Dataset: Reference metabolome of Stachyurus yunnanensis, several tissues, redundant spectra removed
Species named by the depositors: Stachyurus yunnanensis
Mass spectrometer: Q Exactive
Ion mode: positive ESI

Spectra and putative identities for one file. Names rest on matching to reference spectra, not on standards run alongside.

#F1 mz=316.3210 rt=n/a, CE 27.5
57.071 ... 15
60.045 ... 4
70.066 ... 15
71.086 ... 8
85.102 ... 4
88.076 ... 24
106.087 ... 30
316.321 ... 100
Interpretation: Ion formula C19H42NO2+; adduct and structure open.
Fragment ions: 57.071 C4H9+; 71.086 C5H11+; 85.102 C6H13+; 316.321 C19H42NO2+ precursor

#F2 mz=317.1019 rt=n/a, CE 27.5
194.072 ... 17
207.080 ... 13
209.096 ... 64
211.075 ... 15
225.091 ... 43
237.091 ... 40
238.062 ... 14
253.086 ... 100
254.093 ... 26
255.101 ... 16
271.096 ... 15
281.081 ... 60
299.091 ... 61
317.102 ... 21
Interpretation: Ion C17H17O6+, likely [M+H]+ of C17H16O6; structure open.
Fragment ions: 194.072 C14H10O+•; 207.080 C15H11O+; 209.096 C15H13O+; 211.075 C14H11O2+; 225.091 C15H13O2+ (loss of C2H4O4); 237.091 C16H13O2+ (loss of CH4O4); 238.062 C15H10O3+•; 253.086 C16H13O3+ (loss of CH2O2 + H2O); 254.093 C16H14O3+•; 255.101 C16H15O3+ (loss of CH2O3); 271.096 C16H15O4+ (loss of CH2O2); 281.081 C17H13O4+ (loss of 2 H2O); 299.091 C17H15O5+ (loss of H2O); 317.102 C17H17O6+ precursor
Structure candidates for C17H16O6 [M+H]+, most likely first: Peniciphenalenin D, Cc1cc(O)c(C(=O)O)c2c1C1=C(C(=O)C2=O)C(C)(C)C(C)O1: 22%; CC1(C)OC(CC(=O)O)CC2=C1C(=O)c1c(O)cccc1C2=O: 8%; Cc1ccc2c(c1O)C(=O)C1=C(CC(CC(=O)O)OC1C)C2=O: 5%; 3,4-diethylnaphthalene-1,2,6-tricarboxylic acid, CCc1c(C(=O)O)c(C(=O)O)c2ccc(C(=O)O)cc2c1CC: 4%; none of these: 61%

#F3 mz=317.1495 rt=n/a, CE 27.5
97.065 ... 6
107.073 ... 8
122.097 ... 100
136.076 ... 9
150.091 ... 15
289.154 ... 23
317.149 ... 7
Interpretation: Ion C17H21N2O4+, likely [M+H]+ of C17H20N2O4; structure open.
Fragment ions: 97.065 C6H9O+; 122.097 C8H12N+; 136.076 C8H10NO+; 150.091 C9H12NO+; 289.154 C16H21N2O3+ (loss of CO); 317.149 C17H21N2O4+ precursor

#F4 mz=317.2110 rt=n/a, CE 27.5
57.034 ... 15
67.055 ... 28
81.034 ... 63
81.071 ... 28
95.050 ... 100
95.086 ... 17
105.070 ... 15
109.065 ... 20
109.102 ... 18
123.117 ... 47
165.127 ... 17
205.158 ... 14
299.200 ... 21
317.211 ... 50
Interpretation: Ion C20H29O3+, likely [M+H]+ of C20H28O3; structure open.
Fragment ions: 57.034 C3H5O+; 67.055 C5H7+; 81.034 C5H5O+; 81.071 C6H9+; 95.050 C6H7O+; 95.086 C7H11+; 105.070 C8H9+; 109.065 C7H9O+; 109.102 C8H13+; 123.117 C9H15+; 165.127 C11H17O+; 205.158 C14H21O+; 299.200 C20H27O2+ (loss of H2O); 317.211 C20H29O3+ precursor

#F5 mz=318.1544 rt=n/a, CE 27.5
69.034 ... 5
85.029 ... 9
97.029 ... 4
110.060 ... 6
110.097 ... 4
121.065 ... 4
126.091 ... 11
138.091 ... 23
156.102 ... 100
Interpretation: Ion C14H24NO7+, likely [M+H]+ of C14H23NO7; structure open.
Fragment ions: 69.034 C4H5O+; 85.029 C4H5O2+; 110.060 C6H8NO+; 126.091 C7H12NO+; 138.091 C8H12NO+; 156.102 C8H14NO2+

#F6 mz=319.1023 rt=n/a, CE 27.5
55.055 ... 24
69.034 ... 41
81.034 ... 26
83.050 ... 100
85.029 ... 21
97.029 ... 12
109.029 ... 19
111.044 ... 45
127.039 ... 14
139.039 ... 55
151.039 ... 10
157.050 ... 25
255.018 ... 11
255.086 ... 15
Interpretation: Ion formula C13H19O9+; adduct and structure open.
Fragment ions: 55.055 C4H7+; 69.034 C4H5O+; 81.034 C5H5O+; 83.050 C5H7O+; 85.029 C4H5O2+; 97.029 C5H5O2+; 109.029 C6H5O2+; 111.044 C6H7O2+; 127.039 C6H7O3+; 139.039 C7H7O3+; 151.039 C8H7O3+; 157.050 C7H9O4+; 255.086 C12H15O6+ (loss of CH2O2 + H2O)

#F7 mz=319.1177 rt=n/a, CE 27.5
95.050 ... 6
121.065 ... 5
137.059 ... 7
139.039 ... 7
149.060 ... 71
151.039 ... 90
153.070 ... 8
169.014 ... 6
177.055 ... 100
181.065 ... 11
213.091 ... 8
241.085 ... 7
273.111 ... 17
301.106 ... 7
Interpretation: Ion C17H19O6+, likely [M+H]+ of C17H18O6; structure open.
Fragment ions: 95.050 C6H7O+; 121.065 C8H9O+; 137.059 C8H9O2+; 139.039 C7H7O3+; 149.060 C9H9O2+; 151.039 C8H7O3+; 153.070 C12H9+; 169.014 C7H5O5+; 177.055 C10H9O3+; 181.065 C13H9O+; 213.091 C14H13O2+; 273.111 C16H17O4+ (loss of CH2O2)
Structure candidates for C17H18O6 [M+H]+, most likely first: COc1cc(C(=O)C(CO)c2ccc(O)c(OC)c2)ccc1O: 41%; Erone, COc1cc(C(=O)C(CO)Oc2ccccc2OC)ccc1O: 18%; COc1ccc(C(=O)C(O)Cc2ccc(O)c(OC)c2)c(O)c1: 7%; COc1ccc(O)c(C(=O)C(CO)c2ccc(OC)c(O)c2)c1: 4%; none of these: 30%

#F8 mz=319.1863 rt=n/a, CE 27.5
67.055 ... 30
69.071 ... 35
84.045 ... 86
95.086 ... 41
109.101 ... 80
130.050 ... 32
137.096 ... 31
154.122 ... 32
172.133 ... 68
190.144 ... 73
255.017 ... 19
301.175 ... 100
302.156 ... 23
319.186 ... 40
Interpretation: Ion C14H27N2O6+, likely [M+H]+ of C14H26N2O6; structure open. Class: Carboxylic acids and derivatives.
Fragment ions: 67.055 C5H7+; 69.071 C5H9+; 84.045 C4H6NO+; 95.086 C7H11+; 109.101 C8H13+; 130.050 C5H8NO3+; 137.096 C9H13O+; 154.122 C9H16NO+; 172.133 C9H18NO2+; 190.144 C9H20NO3+; 301.175 C14H25N2O5+ (loss of H2O); 319.186 C14H27N2O6+ precursor

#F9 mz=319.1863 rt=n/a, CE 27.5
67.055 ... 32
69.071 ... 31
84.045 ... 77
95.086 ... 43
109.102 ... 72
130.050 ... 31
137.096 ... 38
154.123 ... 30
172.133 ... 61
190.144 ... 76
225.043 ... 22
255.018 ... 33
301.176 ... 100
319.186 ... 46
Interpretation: Ion C14H27N2O6+, likely [M+H]+ of C14H26N2O6; structure open. Class: Carboxylic acids and derivatives.
Fragment ions: 67.055 C5H7+; 69.071 C5H9+; 84.045 C4H6NO+; 95.086 C7H11+; 109.102 C8H13+; 130.050 C5H8NO3+; 137.096 C9H13O+; 154.123 C9H16NO+; 172.133 C9H18NO2+; 190.144 C9H20NO3+; 301.176 C14H25N2O5+ (loss of H2O); 319.186 C14H27N2O6+ precursor

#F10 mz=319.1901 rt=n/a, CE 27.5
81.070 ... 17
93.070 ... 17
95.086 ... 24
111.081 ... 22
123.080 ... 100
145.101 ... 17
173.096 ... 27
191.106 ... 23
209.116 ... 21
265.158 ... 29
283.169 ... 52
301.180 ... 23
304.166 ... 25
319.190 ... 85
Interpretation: Ion formula C19H27O4+; adduct and structure open.
Fragment ions: 81.070 C6H9+; 93.070 C7H9+; 95.086 C7H11+; 111.081 C7H11O+; 123.080 C8H11O+; 145.101 C11H13+; 173.096 C12H13O+; 191.106 C12H15O2+; 265.158 C19H21O+ (loss of 3 H2O); 283.169 C19H23O2+ (loss of 2 H2O); 301.180 C19H25O3+ (loss of H2O); 304.166 C18H24O4+•; 319.190 C19H27O4+ precursor

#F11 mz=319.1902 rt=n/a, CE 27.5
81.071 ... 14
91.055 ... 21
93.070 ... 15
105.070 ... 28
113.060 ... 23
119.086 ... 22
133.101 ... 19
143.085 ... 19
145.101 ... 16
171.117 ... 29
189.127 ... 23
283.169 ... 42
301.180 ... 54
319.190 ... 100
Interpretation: Ion formula C19H27O4+; adduct and structure open.
Fragment ions: 81.071 C6H9+; 91.055 C7H7+; 93.070 C7H9+; 105.070 C8H9+; 113.060 C6H9O2+; 119.086 C9H11+; 133.101 C10H13+; 143.085 C11H11+; 145.101 C11H13+; 171.117 C13H15+; 189.127 C13H17O+; 283.169 C19H23O2+ (loss of 2 H2O); 301.180 C19H25O3+ (loss of H2O); 319.190 C19H27O4+ precursor

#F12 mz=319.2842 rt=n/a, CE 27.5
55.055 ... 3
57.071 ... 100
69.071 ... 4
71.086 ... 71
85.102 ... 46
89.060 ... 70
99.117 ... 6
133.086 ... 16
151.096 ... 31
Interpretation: C18H38O4, seen as [M+H]+. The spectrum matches Triethylene Glycol Monododecyl Ether, CCCCCCCCCCCCOCCOCCOCCO (MSI level 2). Branching and double-bond position are not determined by this spectrum.
Fragment ions: 57.071 C4H9+; 69.071 C5H9+; 71.086 C5H11+; 85.102 C6H13+; 151.096 C6H15O4+

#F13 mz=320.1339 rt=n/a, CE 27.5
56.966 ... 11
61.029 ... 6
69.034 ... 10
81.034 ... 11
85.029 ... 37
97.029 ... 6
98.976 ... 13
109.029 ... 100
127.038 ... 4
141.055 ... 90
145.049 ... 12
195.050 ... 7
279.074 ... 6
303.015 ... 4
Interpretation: Ion formula C13H22NO8+; adduct and structure open. Class: Organooxygen compounds.
Fragment ions: 61.029 C2H5O2+; 69.034 C4H5O+; 81.034 C5H5O+; 85.029 C4H5O2+; 97.029 C5H5O2+; 109.029 C6H5O2+; 127.038 C6H7O3+; 141.055 C7H9O3+; 145.049 C6H9O4+; 195.050 C6H11O7+

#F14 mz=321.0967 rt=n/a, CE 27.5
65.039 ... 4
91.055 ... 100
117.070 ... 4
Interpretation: Ion formula C16H17O7+; adduct and structure open.
Fragment ions: 91.055 C7H7+

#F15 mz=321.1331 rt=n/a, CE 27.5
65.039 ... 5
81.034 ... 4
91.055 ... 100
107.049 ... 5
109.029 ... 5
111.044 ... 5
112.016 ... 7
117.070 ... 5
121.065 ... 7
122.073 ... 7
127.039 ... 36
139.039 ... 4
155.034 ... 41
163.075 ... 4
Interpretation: Ion C17H21O6+, likely [M+H]+ of C17H20O6; structure open.
Fragment ions: 65.039 C5H5+; 91.055 C7H7+; 107.049 C7H7O+; 109.029 C6H5O2+; 111.044 C6H7O2+; 117.070 C9H9+; 121.065 C8H9O+; 127.039 C6H7O3+; 139.039 C7H7O3+; 155.034 C7H7O4+

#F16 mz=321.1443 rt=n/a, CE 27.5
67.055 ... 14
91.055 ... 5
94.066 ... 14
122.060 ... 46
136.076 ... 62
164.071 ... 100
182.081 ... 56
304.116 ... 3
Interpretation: Ion formula C16H21N2O5+; adduct and structure open.
Fragment ions: 67.055 C5H7+; 91.055 C7H7+; 94.066 C6H8N+; 122.060 C7H8NO+; 136.076 C8H10NO+; 164.071 C9H10NO2+; 182.081 C9H12NO3+

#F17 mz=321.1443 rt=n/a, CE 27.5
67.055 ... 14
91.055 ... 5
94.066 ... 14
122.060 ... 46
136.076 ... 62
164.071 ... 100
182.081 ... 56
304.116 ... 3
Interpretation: Ion formula C16H21N2O5+; adduct and structure open.
Fragment ions: 67.055 C5H7+; 91.055 C7H7+; 94.066 C6H8N+; 122.060 C7H8NO+; 136.076 C8H10NO+; 164.071 C9H10NO2+; 182.081 C9H12NO3+

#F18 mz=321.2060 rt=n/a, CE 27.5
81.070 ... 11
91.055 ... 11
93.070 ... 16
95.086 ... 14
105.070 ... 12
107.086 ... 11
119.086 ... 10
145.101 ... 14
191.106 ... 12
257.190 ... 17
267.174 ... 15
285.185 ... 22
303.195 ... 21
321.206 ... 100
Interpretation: Ion C19H29O4+, likely [M+H]+ of C19H28O4; structure open.
Fragment ions: 81.070 C6H9+; 91.055 C7H7+; 93.070 C7H9+; 95.086 C7H11+; 105.070 C8H9+; 107.086 C8H11+; 119.086 C9H11+; 145.101 C11H13+; 191.106 C12H15O2+; 257.190 C18H25O+ (loss of CH2O2 + H2O); 267.174 C19H23O+ (loss of 3 H2O); 285.185 C19H25O2+ (loss of 2 H2O); 303.195 C19H27O3+ (loss of H2O); 321.206 C19H29O4+ precursor
Structure candidates for C19H28O4 [M+H]+, most likely first: CC12CCC3C(C(=O)C(=O)C4CC(O)CCC43C)C1CCC2O: 7%; CC12CCC3C(CC(=O)C4CC(O)CCC43C)C1CC(=O)C2O: 5%; CC12CCC3C(CC(=O)C4(O)CC(O)CCC34C)C1CCC2=O: 4%; CC12CCC3C(CC(=O)C4CC(O)C(O)CC43C)C1CCC2=O: 4%; none of these: 80%

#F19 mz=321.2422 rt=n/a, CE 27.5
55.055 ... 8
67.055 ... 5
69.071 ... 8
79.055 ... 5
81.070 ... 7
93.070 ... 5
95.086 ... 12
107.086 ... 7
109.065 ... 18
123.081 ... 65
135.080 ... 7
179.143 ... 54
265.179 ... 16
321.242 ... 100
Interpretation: Ion formula C20H33O3+; adduct and structure open.
Fragment ions: 55.055 C4H7+; 67.055 C5H7+; 69.071 C5H9+; 79.055 C6H7+; 81.070 C6H9+; 93.070 C7H9+; 95.086 C7H11+; 107.086 C8H11+; 109.065 C7H9O+; 123.081 C8H11O+; 135.080 C9H11O+; 179.143 C12H19O+; 265.179 C16H25O3+ (loss of C4H8); 321.242 C20H33O3+ precursor

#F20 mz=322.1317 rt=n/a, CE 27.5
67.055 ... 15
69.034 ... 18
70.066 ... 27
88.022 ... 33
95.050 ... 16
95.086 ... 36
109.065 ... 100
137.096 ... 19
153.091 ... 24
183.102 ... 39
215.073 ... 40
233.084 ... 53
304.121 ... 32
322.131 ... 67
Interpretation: Formula C13H23NO6S ([M+H]+), rings plus double bonds: 3. No structure assigned.
Fragment ions: 67.055 C5H7+; 69.034 C4H5O+; 70.066 C4H8N+; 88.022 C3H6NS+; 95.050 C6H7O+; 95.086 C7H11+; 109.065 C7H9O+; 137.096 C9H13O+; 153.091 C9H13O2+; 183.102 C10H15O3+; 215.073 C10H15O3S+; 233.084 C10H17O4S+ (loss of C3H7NO2); 304.121 C13H22NO5S+ (loss of H2O); 322.131 C13H24NO6S+ precursor

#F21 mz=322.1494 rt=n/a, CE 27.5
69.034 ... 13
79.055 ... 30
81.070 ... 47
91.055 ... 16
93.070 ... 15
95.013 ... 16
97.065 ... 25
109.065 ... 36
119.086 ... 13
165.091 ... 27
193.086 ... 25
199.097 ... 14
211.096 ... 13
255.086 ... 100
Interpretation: Ion C13H24NO8+, likely [M+NH4]+ of C13H20O8; structure open.
Fragment ions: 69.034 C4H5O+; 79.055 C6H7+; 81.070 C6H9+; 91.055 C7H7+; 93.070 C7H9+; 95.013 C5H3O2+; 97.065 C6H9O+; 109.065 C7H9O+; 119.086 C9H11+; 165.091 C10H13O2+; 193.086 C11H13O3+; 199.097 C10H15O4+; 211.096 C11H15O4+; 255.086 C12H15O6+ (loss of CH9NO2)

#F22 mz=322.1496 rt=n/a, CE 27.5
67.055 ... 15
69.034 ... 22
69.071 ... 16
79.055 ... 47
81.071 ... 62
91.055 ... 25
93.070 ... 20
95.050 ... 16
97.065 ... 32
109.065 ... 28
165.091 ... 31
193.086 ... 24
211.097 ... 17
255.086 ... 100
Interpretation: Ion C13H24NO8+, likely [M+NH4]+ of C13H20O8; structure open.
Fragment ions: 67.055 C5H7+; 69.034 C4H5O+; 69.071 C5H9+; 79.055 C6H7+; 81.071 C6H9+; 91.055 C7H7+; 93.070 C7H9+; 95.050 C6H7O+; 97.065 C6H9O+; 109.065 C7H9O+; 165.091 C10H13O2+; 193.086 C11H13O3+; 211.097 C11H15O4+; 255.086 C12H15O6+ (loss of CH9NO2)

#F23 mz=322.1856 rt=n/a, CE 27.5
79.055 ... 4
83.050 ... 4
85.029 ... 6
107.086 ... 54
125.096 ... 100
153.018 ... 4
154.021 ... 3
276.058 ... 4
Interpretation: Level 3: related to the [M+NH4]+ ion of 2-(hydroxymethyl)-6-(6-hydroxy-6-methyl-3-propan-2-ylcyclohex-3-en-1-yl)oxyoxane-3,4,5-triol, CC(C)C1=CCC(C)(O)C(OC2OC(CO)C(O)C(O)C2O)C1, with -C2H4 (-28.0313 Da). That gives C14H24O7 ([M+NH4]+). The link is tentative.
Fragment ions: 79.055 C6H7+; 85.029 C4H5O2+; 107.086 C8H11+; 125.096 C8H13O+

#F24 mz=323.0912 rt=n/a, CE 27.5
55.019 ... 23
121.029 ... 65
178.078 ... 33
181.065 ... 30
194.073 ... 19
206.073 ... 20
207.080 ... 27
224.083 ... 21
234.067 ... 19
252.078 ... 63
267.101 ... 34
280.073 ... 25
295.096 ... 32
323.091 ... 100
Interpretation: Ion formula C19H15O5+; adduct and structure open.
Fragment ions: 55.019 C3H3O+; 121.029 C7H5O2+; 178.078 C14H10+•; 181.065 C13H9O+; 194.073 C14H10O+•; 206.073 C15H10O+•; 207.080 C15H11O+; 224.083 C15H12O2+•; 234.067 C16H10O2+•; 252.078 C16H12O3+•; 267.101 C17H15O3+ (loss of C2O2); 280.073 C17H12O4+•; 295.096 C18H15O4+ (loss of CO); 323.091 C19H15O5+ precursor

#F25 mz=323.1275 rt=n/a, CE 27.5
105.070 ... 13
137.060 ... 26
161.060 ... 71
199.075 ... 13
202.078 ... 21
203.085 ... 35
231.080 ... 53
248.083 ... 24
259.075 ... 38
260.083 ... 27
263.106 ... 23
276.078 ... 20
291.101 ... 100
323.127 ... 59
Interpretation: Ion formula C20H19O4+; adduct and structure open.
Fragment ions: 105.070 C8H9+; 137.060 C8H9O2+; 161.060 C10H9O2+; 199.075 C13H11O2+; 202.078 C16H10+•; 203.085 C16H11+; 231.080 C17H11O+ (loss of C3H8O3); 248.083 C17H12O2+•; 259.075 C18H11O2+ (loss of C2H8O2); 260.083 C18H12O2+•; 263.106 C18H15O2+ (loss of C2H4O2); 276.078 C18H12O3+•; 291.101 C19H15O3+ (loss of CH4O); 323.127 C20H19O4+ precursor

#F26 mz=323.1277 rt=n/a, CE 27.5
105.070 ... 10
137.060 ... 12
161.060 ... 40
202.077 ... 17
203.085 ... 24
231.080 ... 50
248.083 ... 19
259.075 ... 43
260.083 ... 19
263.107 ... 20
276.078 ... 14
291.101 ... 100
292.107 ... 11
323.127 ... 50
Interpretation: Ion formula C20H19O4+; adduct and structure open.
Fragment ions: 105.070 C8H9+; 137.060 C8H9O2+; 161.060 C10H9O2+; 202.077 C16H10+•; 203.085 C16H11+; 231.080 C17H11O+ (loss of C3H8O3); 248.083 C17H12O2+•; 259.075 C18H11O2+ (loss of C2H8O2); 260.083 C18H12O2+•; 263.107 C18H15O2+ (loss of C2H4O2); 276.078 C18H12O3+•; 291.101 C19H15O3+ (loss of CH4O); 323.127 C20H19O4+ precursor

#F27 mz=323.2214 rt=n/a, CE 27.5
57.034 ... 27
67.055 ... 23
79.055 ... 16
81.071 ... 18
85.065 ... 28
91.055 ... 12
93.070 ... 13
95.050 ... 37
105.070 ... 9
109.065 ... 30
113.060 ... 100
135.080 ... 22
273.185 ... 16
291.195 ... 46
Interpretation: Ion formula C19H31O4+; adduct and structure open.
Fragment ions: 57.034 C3H5O+; 67.055 C5H7+; 79.055 C6H7+; 81.071 C6H9+; 85.065 C5H9O+; 91.055 C7H7+; 93.070 C7H9+; 95.050 C6H7O+; 105.070 C8H9+; 109.065 C7H9O+; 113.060 C6H9O2+; 135.080 C9H11O+; 273.185 C18H25O2+ (loss of CH6O2); 291.195 C18H27O3+ (loss of CH4O)

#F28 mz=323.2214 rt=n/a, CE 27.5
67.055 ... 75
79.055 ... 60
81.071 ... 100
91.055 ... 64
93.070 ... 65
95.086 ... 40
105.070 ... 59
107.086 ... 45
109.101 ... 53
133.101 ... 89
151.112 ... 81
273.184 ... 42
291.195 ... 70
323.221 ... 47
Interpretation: Ion formula C19H31O4+; adduct and structure open.
Fragment ions: 67.055 C5H7+; 79.055 C6H7+; 81.071 C6H9+; 91.055 C7H7+; 93.070 C7H9+; 95.086 C7H11+; 105.070 C8H9+; 107.086 C8H11+; 109.101 C8H13+; 133.101 C10H13+; 151.112 C10H15O+; 273.184 C18H25O2+ (loss of CH6O2); 291.195 C18H27O3+ (loss of CH4O); 323.221 C19H31O4+ precursor

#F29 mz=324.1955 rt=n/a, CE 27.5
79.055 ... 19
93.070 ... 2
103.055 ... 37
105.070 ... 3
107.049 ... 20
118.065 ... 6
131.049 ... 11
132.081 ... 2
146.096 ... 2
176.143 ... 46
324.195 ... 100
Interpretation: Ion formula C21H26NO2+; adduct and structure open.
Fragment ions: 79.055 C6H7+; 93.070 C7H9+; 103.055 C8H7+; 105.070 C8H9+; 107.049 C7H7O+; 118.065 C8H8N+; 131.049 C9H7O+; 132.081 C9H10N+; 146.096 C10H12N+; 176.143 C12H18N+; 324.195 C21H26NO2+ precursor

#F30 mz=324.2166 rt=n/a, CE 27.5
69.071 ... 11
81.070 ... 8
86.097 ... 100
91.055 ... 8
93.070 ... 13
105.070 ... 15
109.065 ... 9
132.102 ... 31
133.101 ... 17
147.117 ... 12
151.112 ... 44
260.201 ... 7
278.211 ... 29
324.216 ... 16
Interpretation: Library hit: JA-L-Ile; C18H29NO4; [M+H]+; CCC=CCC1C(=O)CCC1CC(=O)NC(C(=O)O)C(C)CC. A positional isomer or stereoisomer could give the same spectrum. Belongs to Carboxylic acids and derivatives.
Fragment ions: 69.071 C5H9+; 81.070 C6H9+; 86.097 C5H12N+; 91.055 C7H7+; 93.070 C7H9+; 105.070 C8H9+; 109.065 C7H9O+; 132.102 C6H14NO2+; 133.101 C10H13+; 147.117 C11H15+; 151.112 C10H15O+; 260.201 C17H26NO+ (loss of CH2O2 + H2O); 278.211 C17H28NO2+ (loss of CH2O2); 324.216 C18H30NO4+ precursor

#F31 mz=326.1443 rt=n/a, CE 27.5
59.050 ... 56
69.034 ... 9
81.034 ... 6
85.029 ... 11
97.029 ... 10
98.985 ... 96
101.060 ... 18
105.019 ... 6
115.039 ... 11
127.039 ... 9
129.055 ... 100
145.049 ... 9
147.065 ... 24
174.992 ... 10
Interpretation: Ion C12H24NO9+, likely [M+NH4]+ of C12H20O9; structure open.
Fragment ions: 59.050 C3H7O+; 69.034 C4H5O+; 81.034 C5H5O+; 85.029 C4H5O2+; 97.029 C5H5O2+; 101.060 C5H9O2+; 105.019 C3H5O4+; 115.039 C5H7O3+; 127.039 C6H7O3+; 129.055 C6H9O3+; 145.049 C6H9O4+; 147.065 C6H11O4+

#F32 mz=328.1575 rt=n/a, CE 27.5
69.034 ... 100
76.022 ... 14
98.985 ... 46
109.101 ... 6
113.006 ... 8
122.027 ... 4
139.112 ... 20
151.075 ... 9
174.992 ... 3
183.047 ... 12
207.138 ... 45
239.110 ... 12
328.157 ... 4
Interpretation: Ion formula C16H26NO4S+; adduct and structure open. Class: Carboxylic acids and derivatives.
Fragment ions: 69.034 C4H5O+; 76.022 C2H6NS+; 109.101 C8H13+; 113.006 C5H5OS+; 139.112 C9H15O+; 151.075 C9H11O2+; 183.047 C9H11O2S+; 207.138 C13H19O2+; 239.110 C13H19O2S+ (loss of C3H7NO2); 328.157 C16H26NO4S+ precursor

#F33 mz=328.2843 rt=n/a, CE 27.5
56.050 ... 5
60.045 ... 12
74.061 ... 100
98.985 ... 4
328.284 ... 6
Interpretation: Ion formula C19H38NO3+; adduct and structure open.
Fragment ions: 56.050 C3H6N+; 60.045 C2H6NO+; 74.061 C3H8NO+; 328.284 C19H38NO3+ precursor
